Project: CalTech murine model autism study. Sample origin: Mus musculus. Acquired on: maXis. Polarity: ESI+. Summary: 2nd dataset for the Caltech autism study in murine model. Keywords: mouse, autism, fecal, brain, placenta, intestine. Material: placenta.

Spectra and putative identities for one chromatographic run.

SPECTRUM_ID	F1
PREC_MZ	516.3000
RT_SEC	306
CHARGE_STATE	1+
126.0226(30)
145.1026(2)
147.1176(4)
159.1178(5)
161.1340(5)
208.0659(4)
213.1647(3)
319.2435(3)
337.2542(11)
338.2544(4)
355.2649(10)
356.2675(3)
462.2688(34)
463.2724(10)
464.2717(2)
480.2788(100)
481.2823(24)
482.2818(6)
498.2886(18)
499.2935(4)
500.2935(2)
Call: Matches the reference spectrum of taurohyocholic acid. Formula C26H45NO7S, ion [M+H]+, structure C12CC(O)CCC1(C)C1CCC3(C)C(C(C)CCC(=O)NCCS(=O)(=O)O)CCC3C1C(O)C2O.
Fragment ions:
- 126.0226 = C2H8NO3S+
- 319.2435 = C24H31+ loss of C2H15NO7S
- 337.2542 = C24H33O+ loss of C2H13NO6S
- 355.2649 = C24H35O2+ loss of C2H11NO5S
- 462.2688 = C26H40NO4S+ loss of 3 H2O
- 480.2788 = C26H42NO5S+ loss of 2 H2O
- 498.2886 = C26H44NO6S+ loss of H2O

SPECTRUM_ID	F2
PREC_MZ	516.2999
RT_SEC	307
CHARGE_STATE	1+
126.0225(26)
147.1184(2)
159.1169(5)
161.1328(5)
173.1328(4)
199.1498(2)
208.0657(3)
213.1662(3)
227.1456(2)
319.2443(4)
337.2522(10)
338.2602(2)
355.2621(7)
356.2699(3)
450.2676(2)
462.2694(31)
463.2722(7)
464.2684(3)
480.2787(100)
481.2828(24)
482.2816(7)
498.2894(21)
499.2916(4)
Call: Formula C26H45NO7S, ion [M+H]+. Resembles taurohyocholic acid (CC(CCC(=O)NCCS(=O)(=O)O)C1CCC2C3C(O)C(O)C4CC(O)CCC4(C)C3CCC12C) but not peak for peak; possibly an isomer.
Fragment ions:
- 126.0225 = C2H8NO3S+
- 319.2443 = C24H31+ loss of C2H15NO7S
- 337.2522 = C24H33O+ loss of C2H13NO6S
- 450.2676 = C25H40NO4S+ loss of CH6O3
- 462.2694 = C26H40NO4S+ loss of 3 H2O
- 464.2684 = C22H42NO7S+ loss of C4H4
- 480.2787 = C26H42NO5S+ loss of 2 H2O
- 498.2894 = C26H44NO6S+ loss of H2O

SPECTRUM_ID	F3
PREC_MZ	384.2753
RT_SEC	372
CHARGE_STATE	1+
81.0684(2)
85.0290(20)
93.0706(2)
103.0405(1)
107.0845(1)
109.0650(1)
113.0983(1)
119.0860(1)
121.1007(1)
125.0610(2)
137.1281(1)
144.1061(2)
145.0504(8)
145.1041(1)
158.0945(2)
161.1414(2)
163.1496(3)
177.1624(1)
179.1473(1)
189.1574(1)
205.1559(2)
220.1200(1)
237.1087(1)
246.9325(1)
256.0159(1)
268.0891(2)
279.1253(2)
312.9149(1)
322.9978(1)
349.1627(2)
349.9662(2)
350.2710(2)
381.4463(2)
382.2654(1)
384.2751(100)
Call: Composition C21H38NO5+; not identified further. (p = 0.93).
Fragment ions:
- 85.0290 = C4H5O2+
- 93.0706 = C7H9+
- 109.0650 = C7H9O+
- 119.0860 = C9H11+
- 125.0610 = C7H9O2+
- 145.0504 = C6H9O4+
- 163.1496 = C12H19+
- 220.1200 = C9H18NO5+ loss of C12H20
- 384.2751 = precursor

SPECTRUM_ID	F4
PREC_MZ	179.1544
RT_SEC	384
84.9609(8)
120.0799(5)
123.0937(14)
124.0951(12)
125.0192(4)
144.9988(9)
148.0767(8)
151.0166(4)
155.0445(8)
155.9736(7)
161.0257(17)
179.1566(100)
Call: Unassigned.

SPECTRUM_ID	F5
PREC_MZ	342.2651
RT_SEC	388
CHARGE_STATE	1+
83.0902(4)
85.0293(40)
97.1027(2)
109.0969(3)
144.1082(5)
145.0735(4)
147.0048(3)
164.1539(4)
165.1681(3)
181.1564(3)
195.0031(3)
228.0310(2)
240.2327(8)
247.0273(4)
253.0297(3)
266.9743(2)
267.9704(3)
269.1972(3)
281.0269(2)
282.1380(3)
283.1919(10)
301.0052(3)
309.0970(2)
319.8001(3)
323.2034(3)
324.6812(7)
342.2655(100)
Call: Composition C19H36NO4+; not identified further. (p = 0.99).
Fragment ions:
- 85.0293 = C4H5O2+
- 240.2327 = C15H30NO+ loss of C4H6O3
- 283.1919 = C16H27O4+ loss of C3H9N
- 342.2655 = precursor
